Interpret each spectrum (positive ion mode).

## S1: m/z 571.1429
148.968=5
219.101=7 C13H15O3+
415.077=7
433.088=15
445.089=7
451.101=13 C22H20NaO9+
463.100=16 C23H20NaO9+
481.111=15 C23H22NaO10+
493.110=13 C24H22NaO10+
511.121=12 C24H24NaO11+
517.111=11
535.123=32
553.132=83 C26H26NaO12+
571.143=100 precursor
-> Composition C26H28NaO13+; not identified further. Elutes at 4.5 min.

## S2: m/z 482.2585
81.034=4 C5H5O+
83.086=3
85.029=2
111.081=3
133.101=2
147.117=4 C11H15+
157.101=2
165.053=1
175.112=4
193.122=30 C12H17O2+
211.133=34 C12H19O3+
267.160=9
285.170=100 C15H25O5+
320.229=4
-> Ion C21H40NO11+, likely [M+NH4]+ of C21H36O11; structure open. Elutes at 4.5 min.

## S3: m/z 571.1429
391.079=3 C20H16NaO7+
421.089=5
433.090=5 C22H18NaO8+
445.088=2
451.100=14 C22H20NaO9+
463.100=15 C23H20NaO9+
475.099=6
481.111=17 C23H22NaO10+
493.110=18
511.121=6 C24H24NaO11+
517.110=11
535.121=30
553.132=100 C26H26NaO12+
571.142=78 precursor
-> Level 3: C26H28O13 | [M+Na]+ | Chrysin 6-C-glucoside 8-C-arabinoside or isomer | O=c1cc(-c2ccccc2)oc2c(C3OCC(O)C(O)C3O)c(O)c(C3OC(CO)C(O)C(O)C3O)c(O)c12. Elutes at 4.5 min.

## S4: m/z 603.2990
201.037=1
203.053=3 C6H12NaO6+
363.089=1
365.103=1
423.235=12 C21H36NaO7+
425.251=39 C21H38NaO7+
603.299=100 precursor
-> Ion C27H48NaO13+, likely [M+Na]+ of C27H48O13; structure open. Elutes at 4.5 min.
Structure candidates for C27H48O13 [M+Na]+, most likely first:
- C=CC(C)(CCC=C(C)CCC(OC1OC(CO)C(O)C(O)C1O)C(C)(C)O)OC1OC(CO)C(O)C(O)C1O (in silico) (0.13)
- C=CC(C)(CCC=C(C)CCC(O)C(C)(C)OC1OC(CO)C(O)C(O)C1O)OC1OC(CO)C(O)C(O)C1O (in silico) (0.05)
- something else (0.82)

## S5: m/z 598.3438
81.071=15 C6H9+
95.086=13 C7H11+
105.071=12 C8H9+
109.102=16 C8H13+
119.086=36 C9H11+
123.117=15 C9H15+
127.112=25 C8H15O+
133.102=26 C10H13+
135.117=64 C10H15+
143.107=35 C8H15O2+
147.117=13 C11H15+
161.132=19 C12H17+
203.179=84 C15H23+
221.190=100 C15H25O+
-> Ion C27H52NO13+, likely [M+NH4]+ of C27H48O13; structure open. Elutes at 4.5 min.

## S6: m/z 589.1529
101.971=4
311.074=12 C12H16NaO8+
337.066=8
397.351=5
413.340=5
421.089=7 C21H18NaO8+
439.098=21
443.116=24 C17H24NaO12+
457.111=72 C21H22NaO10+
469.109=12
469.238=5
552.472=5
571.141=14
589.151=100 precursor
-> Composition C26H30NaO14+; not identified further. Elutes at 4.5 min.

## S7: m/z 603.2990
201.037=1
203.053=3 C6H12NaO6+
423.235=11 C21H36NaO7+
425.251=34 C21H38NaO7+
441.246=1
603.299=100 precursor
-> Ion C27H48NaO13+, likely [M+Na]+ of C27H48O13; structure open. Elutes at 4.5 min.
Structure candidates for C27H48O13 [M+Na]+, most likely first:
- C=CC(C)(CCC=C(C)CCC(OC1OC(CO)C(O)C(O)C1O)C(C)(C)O)OC1OC(CO)C(O)C(O)C1O (in silico) (0.13)
- C=CC(C)(CCC=C(C)CCC(O)C(C)(C)OC1OC(CO)C(O)C(O)C1O)OC1OC(CO)C(O)C(O)C1O (in silico) (0.05)
- something else (0.82)

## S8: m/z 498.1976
69.034=11 C4H5O+
85.029=29 C4H5O2+
91.055=100 C7H7+
97.029=19 C5H5O2+
99.044=10 C5H7O2+
109.029=20 C6H5O2+
123.044=41 C7H7O2+
127.039=75 C6H7O3+
137.060=47 C8H9O2+
145.050=44 C6H9O4+
165.055=59 C9H9O3+
183.065=27 C9H11O4+
263.091=55 C14H15O5+
281.102=31 C14H17O6+
-> Ion C23H32NO11+, likely [M+NH4]+ of C23H28O11; structure open. Elutes at 4.5 min.

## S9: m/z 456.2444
69.034=3
71.086=2
85.029=3
87.045=6 C4H7O2+
97.029=6 C5H5O2+
99.081=7 C6H11O+
115.039=18 C5H7O3+
127.039=1
127.112=11 C8H15O+
133.050=17 C5H9O4+
145.049=2
145.122=100 C8H17O2+
150.076=2
-> Ion C19H38NO11+, likely [M+NH4]+ of C19H34O11; structure open. Elutes at 4.6 min.
Structure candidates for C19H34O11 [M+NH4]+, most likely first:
- CCCCCC(=O)CCOC1OC(COC2OCC(O)(CO)C2O)C(O)C(O)C1O (in silico) (0.09)
- CCCCCC(=O)CCOC1OC(CO)C(O)C(O)C1OC1OCC(O)(CO)C1O (in silico) (0.03)
- something else (0.88)

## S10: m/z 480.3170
71.050=15 C4H7O+
95.086=8 C7H11+
107.085=8 C8H11+
125.096=23 C8H13O+
133.101=39 C10H13+
143.107=54 C8H15O2+
145.102=7 C11H13+
147.117=11 C11H15+
149.133=18 C11H17+
159.117=10 C12H15+
167.143=100 C11H19O+
201.164=17 C15H21+
219.174=94 C15H23O+
237.185=17 C15H25O2+
-> Ion C23H46NO9+, likely [M+NH4]+ of C23H42O9; structure open. Elutes at 4.6 min.

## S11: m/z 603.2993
85.029=4 C4H5O2+
115.040=3 C5H7O3+
130.090=3
133.049=5 C5H9O4+
172.189=3
363.090=12 C12H20NaO11+
365.106=3 C12H22NaO11+
423.234=9
425.252=20 C21H38NaO7+
500.293=3
603.298=100 precursor
-> Ion C27H48NaO13+, likely [M+Na]+ of C27H48O13; structure open. Elutes at 4.6 min.

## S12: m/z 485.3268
147.117=36 C11H15+
163.148=31 C12H19+
167.107=48 C10H15O2+
177.164=34 C13H21+
187.148=100 C14H19+
189.164=84 C14H21+
191.107=38 C12H15O2+
201.164=35 C15H21+
203.179=67 C15H23+
381.279=77 C26H37O2+
421.310=66 C29H41O2+
439.321=83 C29H43O3+
457.332=43 C29H45O4+
485.327=46 precursor
-> Composition C30H45O5+; not identified further. Elutes at 4.7 min.

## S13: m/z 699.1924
121.029=100 C7H5O2+
283.081=25 C13H15O7+
291.066=13 C18H11O4+
309.075=17 C18H13O5+
321.076=27 C19H13O5+
339.087=14 C19H15O6+
363.086=18 C21H15O6+
429.095=16
441.110=12
459.108=18 C26H19O8+
483.108=22
525.118=12
543.129=11
561.139=17 C30H25O11+
-> Ion C34H35O16+, likely [M+H]+ of C34H34O16; structure open. Elutes at 4.7 min.
Structure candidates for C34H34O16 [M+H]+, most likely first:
- O=C(OC1C(c2c(O)c(C3OC(CO)C(O)C(O)C3O)c(O)c3c(=O)cc(-c4ccccc4)oc23)OC(CO)C(O)C1O)c1ccc(O)cc1 (in silico) (0.11)
- O=C(OC1C(c2c(O)c(C3OC(CO)C(O)C(O)C3O)c3oc(-c4ccccc4)cc(=O)c3c2O)OC(CO)C(O)C1O)c1ccc(O)cc1 (in silico) (0.03)
- something else (0.86)

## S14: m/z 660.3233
97.029=100 C5H5O2+
99.081=29 C6H11O+
107.086=4
121.028=9 C7H5O2+
121.101=7 C9H13+
133.101=6 C10H13+
135.117=23 C10H15+
175.148=15 C13H19+
177.164=21 C13H21+
193.159=67 C13H21O+
211.170=12 C13H23O2+
217.050=19 C12H9O4+
235.060=13 C12H11O5+
253.071=10 C12H13O6+
-> Ion C31H50NO14+, likely [M+NH4]+ of C31H46O14; structure open. Elutes at 4.7 min.
Structure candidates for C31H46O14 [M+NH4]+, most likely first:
- CC(O)C=CC1(O)C(C)CC(OC2OC(CO)C(O)C(O)C2OC2OCC(O)(COC(=O)c3ccc(O)cc3)C2O)CC1(C)C (0.10)
- CC(CCC1(O)C(C)CC(=O)CC1(C)C)OC1OC(COC2OCC(O)(COC(=O)c3ccc(O)cc3)C2O)C(O)C(O)C1O (in silico) (0.03)
- something else (0.87)

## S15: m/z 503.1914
85.029=19 C4H5O2+
127.039=6 C6H7O3+
137.060=100 C8H9O2+
161.060=18 C10H9O2+
163.075=11 C10H11O2+
175.075=62 C11H11O2+
187.076=9 C12H11O2+
199.075=16 C13H11O2+
251.107=11 C17H15O2+
279.101=22 C18H15O3+
291.101=26 C19H15O3+
292.110=6
311.128=34 C19H19O4+
323.128=43 C20H19O4+
-> Composition C26H31O10+; not identified further. Elutes at 4.7 min.

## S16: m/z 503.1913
85.029=18 C4H5O2+
137.060=100 C8H9O2+
161.060=17 C10H9O2+
163.075=11 C10H11O2+
175.075=57 C11H11O2+
187.075=9 C12H11O2+
199.075=15 C13H11O2+
251.107=10 C17H15O2+
259.076=6 C18H11O2+
279.102=18 C18H15O3+
291.101=20 C19H15O3+
292.109=6
311.128=33 C19H19O4+
323.128=34 C20H19O4+
-> Composition C26H31O10+; not identified further. Elutes at 4.7 min.

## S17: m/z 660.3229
97.029=100 C5H5O2+
99.081=24 C6H11O+
121.029=7 C7H5O2+
135.117=7 C10H15+
155.107=7 C9H15O2+
193.159=12 C13H21O+
211.170=50 C13H23O2+
217.050=11 C12H9O4+
229.180=15 C13H25O3+
235.059=9
333.917=6
537.267=18
538.272=43
618.425=6
-> Ion C31H50NO14+, likely [M+NH4]+ of C31H46O14; structure open. Elutes at 4.8 min.
Structure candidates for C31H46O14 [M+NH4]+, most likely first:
- CC(O)C=CC1(O)C(C)CC(OC2OC(CO)C(O)C(O)C2OC2OCC(O)(COC(=O)c3ccc(O)cc3)C2O)CC1(C)C (0.10)
- CC(CCC1(O)C(C)CC(=O)CC1(C)C)OC1OC(COC2OCC(O)(COC(=O)c3ccc(O)cc3)C2O)C(O)C(O)C1O (in silico) (0.03)
- something else (0.87)

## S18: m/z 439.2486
95.086=15 C7H11+
105.034=24 C7H5O+
109.101=9 C8H13+
119.086=9 C9H11+
129.055=9 C6H9O3+
145.101=12 C11H13+
159.117=18 C12H15+
173.132=9 C13H17+
187.148=60 C14H19+
189.164=17 C14H21+
197.133=12 C15H17+
239.179=21 C18H23+
299.200=50 C20H27O2+
317.211=100 C20H29O3+
-> Composition C27H35O5+; not identified further. Elutes at 4.8 min.

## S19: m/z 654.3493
95.086=7 C7H11+
129.055=17 C6H9O3+
145.101=6 C11H13+
159.117=13 C12H15+
187.148=18 C14H19+
189.164=8 C14H21+
205.159=16 C14H21O+
207.174=8 C14H23O+
239.179=13 C18H23+
281.190=7 C20H25O+
299.201=37 C20H27O2+
317.211=100 C20H29O3+
335.222=44 C20H31O4+
439.248=11
-> Ion C33H52NO12+, likely [M+NH4]+ of C33H48O12; structure open. Elutes at 4.8 min.

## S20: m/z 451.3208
175.148=15 C13H19+
177.164=12 C13H21+
187.148=11 C14H19+
189.164=10 C14H21+
199.148=15 C15H19+
201.164=9 C15H21+
211.148=14 C16H19+
213.164=8 C16H21+
229.159=8 C16H21O+
387.304=15 C29H39+
405.315=43 C29H41O+
421.310=8
433.310=46 C30H41O2+
451.321=100 precursor
-> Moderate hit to Dysolenticin B, CC(C)=CC1C=C(C2CCC3(C)C4=CCC5C(C)(C)C(=O)CCC5(C)C4CCC23C)C(=O)O1; C30H42O3 as [M+H]+. The formula is firmer than the structure. Elutes at 4.8 min.

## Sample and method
Sample origin: Holmskioldia sanguinea
Mass spectrometer: Orbitrap Fusion
Material: leaf
Setting: botanical garden, adult live plants
Data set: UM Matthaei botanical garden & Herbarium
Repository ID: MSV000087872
